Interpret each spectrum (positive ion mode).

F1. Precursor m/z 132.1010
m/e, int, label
86.095, 1000, C5H12N+
87.099, 30, 
90.054, 93, C3H8NO2+
132.101, 885, C6H14NO2+ precursor
-> Ion C6H14NO2+, likely [M+H]+ of C6H13NO2; structure open. Likely class: Carboxylic acids and derivatives. It comes off at 0.3 min.
Chance of each structure for C6H13NO2 [M+H]+: 2-(propylamino)propanoic acid, CCCNC(C)C(=O)O (0.06); Leucine, CC(C)CC(N)C(=O)O (0.06); other (0.88)

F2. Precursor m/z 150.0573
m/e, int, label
75.026, 18, 
85.046, 20, 
102.055, 59, C4H8NO2+
104.051, 491, C4H10NS+
131.052, 27, 
133.031, 493, C5H9O2S+
134.034, 41, 
150.057, 1000, C5H12NO2S+ precursor
-> Methionine, CSCCC(N)C(=O)O; C5H11NO2S, [M+H]+. No standard was run. Likely class: Carboxylic acids and derivatives. It comes off at 0.3 min.
Chance of each structure for C5H11NO2S [M+H]+: Methionine, CSCCC(N)C(=O)O (0.91); other (0.09)

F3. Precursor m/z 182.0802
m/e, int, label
91.051, 29, 
119.048, 224, C8H7O+
123.043, 343, C7H7O2+
124.045, 27, 
136.075, 1000, C8H10NO+
137.079, 48, 
147.043, 135, C9H7O2+
165.054, 732, C9H9O3+
166.057, 100, 
182.080, 888, C9H12NO3+ precursor
-> Level 2: Tyrosine | C9H11NO3 | [M+H]+ | NC(Cc1ccc(O)cc1)C(=O)O. Class: Carboxylic acids and derivatives. It comes off at 0.3 min.

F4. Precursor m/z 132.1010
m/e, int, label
86.095, 919, C5H12N+
87.099, 19, 
90.054, 21, 
132.101, 1000, C6H14NO2+ precursor
-> Ion C6H14NO2+, likely [M+H]+ of C6H13NO2; structure open. Likely class: Carboxylic acids and derivatives. It comes off at 0.4 min.
Chance of each structure for C6H13NO2 [M+H]+: 2-(propylamino)propanoic acid, CCCNC(C)C(=O)O (0.06); Leucine, CC(C)CC(N)C(=O)O (0.06); other (0.88)

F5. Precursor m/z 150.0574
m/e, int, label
84.046, 22, 
87.025, 21, C4H7S+
102.053, 91, C4H8NO2+
104.052, 503, C4H10NS+
105.036, 17, 
105.053, 17, 
106.048, 18, 
131.055, 19, 
133.030, 373, C5H9O2S+
150.057, 1000, C5H12NO2S+ precursor
-> Methionine, CSCCC(N)C(=O)O; C5H11NO2S, [M+H]+. No standard was run. Likely class: Carboxylic acids and derivatives. It comes off at 0.4 min.
Chance of each structure for C5H11NO2S [M+H]+: Methionine, CSCCC(N)C(=O)O (0.91); other (0.09)

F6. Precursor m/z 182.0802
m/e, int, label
91.036, 21, 
119.049, 145, C8H7O+
123.043, 270, C7H7O2+
124.047, 37, 
136.075, 938, C8H10NO+
137.077, 72, 
147.044, 191, C9H7O2+
165.054, 661, C9H9O3+
166.056, 58, 
182.080, 1000, C9H12NO3+ precursor
-> [M+H]+, C9H11NO3, NC(Cc1ccc(O)cc1)C(=O)O, Tyrosine [level 2]. Compound class: Carboxylic acids and derivatives. It comes off at 0.4 min.

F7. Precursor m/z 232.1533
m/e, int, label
85.027, 385, C4H5O2+
113.021, 12, 
118.088, 22, 
127.032, 24, 
144.102, 36, C7H14NO2+
173.080, 122, C8H13O4+
174.079, 13, 
186.108, 19, 
187.102, 12, 
232.153, 1000, C11H22NO4+ precursor
-> CAR 4:0, C11H21NO4, [M+H]+; acylcarnitine by its class-specific fragments. It comes off at 0.4 min.

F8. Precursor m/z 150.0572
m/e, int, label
85.027, 23, C4H5O2+
85.045, 12, 
87.024, 21, 
102.055, 119, C4H8NO2+
103.054, 22, 
104.051, 562, C4H10NS+
105.057, 27, 
131.052, 33, 
133.030, 482, C5H9O2S+
150.058, 1000, C5H12NO2S+ precursor
-> Methionine, CSCCC(N)C(=O)O; C5H11NO2S, [M+H]+. No standard was run. Likely class: Carboxylic acids and derivatives. It comes off at 0.4 min.
Chance of each structure for C5H11NO2S [M+H]+: Methionine, CSCCC(N)C(=O)O (0.91); other (0.09)

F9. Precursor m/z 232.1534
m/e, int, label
85.028, 239, C4H5O2+
118.084, 20, C5H12NO2+
128.032, 12, 
132.106, 17, 
144.103, 17, 
144.960, 11, 
173.081, 77, C8H13O4+
208.972, 12, 
215.107, 16, 
232.153, 1000, C11H22NO4+ precursor
-> Ion formula C11H22NO4+; adduct and structure open. Likely class: Fatty Acyls. It comes off at 0.4 min.

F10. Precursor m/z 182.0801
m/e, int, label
91.037, 17, 
91.053, 27, 
119.050, 83, C8H7O+
123.043, 158, C7H7O2+
136.075, 800, C8H10NO+
137.079, 74, 
147.042, 140, C9H7O2+
165.054, 779, C9H9O3+
166.056, 85, 
182.080, 1000, C9H12NO3+ precursor
-> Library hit: Tyrosine; C9H11NO3; [M+H]+; NC(Cc1ccc(O)cc1)C(=O)O. Class: Carboxylic acids and derivatives. It comes off at 0.4 min.

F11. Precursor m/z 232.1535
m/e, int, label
85.028, 149, C4H5O2+
86.031, 17, 
100.075, 14, C5H10NO+
128.038, 14, 
173.081, 108, C8H13O4+
174.087, 12, 
191.043, 16, 
196.048, 18, 
208.973, 12, 
232.152, 1000, C11H22NO4+ precursor
-> Ion formula C11H22NO4+; adduct and structure open. It comes off at 0.4 min.

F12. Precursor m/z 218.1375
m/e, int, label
85.027, 457, C4H5O2+
90.053, 51, C3H8NO2+
98.975, 83, 
100.990, 48, 
144.105, 78, 
145.020, 50, 
156.985, 50, 
158.997, 56, 
159.061, 51, 
218.139, 1000, C10H20NO4+ precursor
-> Ion formula C10H20NO4+; adduct and structure open. It comes off at 0.4 min.

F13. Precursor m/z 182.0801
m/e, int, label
91.053, 18, 
119.049, 96, C8H7O+
123.043, 161, C7H7O2+
124.047, 16, 
136.075, 730, C8H10NO+
137.078, 43, 
147.042, 94, C9H7O2+
165.054, 786, C9H9O3+
166.057, 56, 
182.080, 1000, C9H12NO3+ precursor
-> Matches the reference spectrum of Tyrosine. Formula C9H11NO3, ion [M+H]+, structure NC(Cc1ccc(O)cc1)C(=O)O. Belongs to Organic acids and derivatives > Carboxylic acids and derivatives. It comes off at 0.5 min.

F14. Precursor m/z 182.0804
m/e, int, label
119.048, 95, C8H7O+
123.043, 215, C7H7O2+
136.075, 816, C8H10NO+
137.078, 41, 
147.043, 123, C9H7O2+
165.054, 717, C9H9O3+
166.058, 61, 
182.080, 1000, C9H12NO3+ precursor
-> Putatively Tyrosine (C9H11NO3, [M+H]+): NC(Cc1ccc(O)cc1)C(=O)O. Compound class: Carboxylic acids and derivatives. It comes off at 0.6 min.

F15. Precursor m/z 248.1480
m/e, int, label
85.028, 206, C4H5O2+
86.095, 62, C5H12N+
102.968, 70, 
132.101, 137, C6H14NO2+
145.019, 54, 
189.008, 87, 
189.076, 84, C8H13O5+
203.048, 109, 
207.021, 62, 
248.150, 1000, C11H22NO5+ precursor
-> acylcarnitine; CAR 4:0;O; C11H21NO5; [M+H]+. It comes off at 0.6 min.

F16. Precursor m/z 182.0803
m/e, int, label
119.049, 112, C8H7O+
123.043, 220, C7H7O2+
136.075, 782, C8H10NO+
137.077, 46, 
147.043, 82, C9H7O2+
165.054, 770, C9H9O3+
166.056, 60, 
182.080, 1000, C9H12NO3+ precursor
-> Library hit: Tyrosine; C9H11NO3; [M+H]+; c1(CC(N)C(=O)O)ccc(O)cc1. Compound class: Organic acids and derivatives / Carboxylic acids and derivatives. It comes off at 0.6 min.

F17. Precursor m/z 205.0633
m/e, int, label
85.010, 50, C4H5S+
85.028, 83, C4H5O2+
98.973, 30, 
102.036, 241, C4H8NS+
102.055, 193, C4H8NO2+
116.019, 34, 
158.971, 27, 
162.022, 27, C5H8NO3S+
188.035, 79, C7H10NO3S+
205.064, 1000, C7H13N2O3S+ precursor
-> Ion C7H13N2O3S+, likely [M+H]+ of C7H12N2O3S; structure open. Likely class: Carboxylic acids and derivatives. It comes off at 0.6 min.
Chance of each structure for C7H12N2O3S [M+H]+: 2-[(2-methyl-1,3-thiazolidine-4-carbonyl)amino]acetic acid, CC1NC(C(=O)NCC(=O)O)CS1 (0.32); other (0.68)

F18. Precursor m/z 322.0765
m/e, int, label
132.102, 390, 
156.027, 358, 
166.048, 352, C8H8NO3+
174.967, 358, 
176.031, 555, 
194.045, 1000, C9H8NO4+
258.059, 604, C10H12NO7+
276.069, 494, C10H14NO8+
286.059, 372, 
304.067, 375, C11H14NO9+
-> Ion C11H16NO10+, likely [M+H]+ of C11H15NO10; structure open. Likely class: Carboxylic acids and derivatives. It comes off at 0.6 min.
Chance of each structure for C11H15NO10 [M+H]+: O=C(O)CCC(NC(=O)CC(O)(CC(=O)O)C(=O)O)C(=O)O (0.18); O=C(O)CCC(NC(=O)C(O)(CC(=O)O)CC(=O)O)C(=O)O (0.06); other (0.76)

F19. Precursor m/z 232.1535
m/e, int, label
85.027, 432, C4H5O2+
86.032, 17, 
86.095, 24, C5H12N+
99.042, 17, 
122.911, 19, 
145.103, 19, 
173.079, 96, C8H13O4+
173.960, 24, 
221.040, 26, 
232.153, 1000, C11H22NO4+ precursor
-> Lipid: CAR 4:0 (C11H21NO4, [M+H]+). It comes off at 0.7 min.

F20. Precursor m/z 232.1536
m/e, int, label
84.949, 19, 
85.027, 342, C4H5O2+
86.029, 24, 
86.098, 23, 
132.960, 22, 
144.101, 39, C7H14NO2+
173.080, 125, C8H13O4+
191.971, 18, 
214.965, 19, 
232.153, 1000, C11H22NO4+ precursor
-> Lipid: CAR 4:0 (C11H21NO4, [M+H]+). The spectrum gives chain length, not branching or attachment site. It comes off at 0.7 min.

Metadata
Source: Mus musculus
Mass spectrometer: maXis
Health: autism spectrum disorder model
Study: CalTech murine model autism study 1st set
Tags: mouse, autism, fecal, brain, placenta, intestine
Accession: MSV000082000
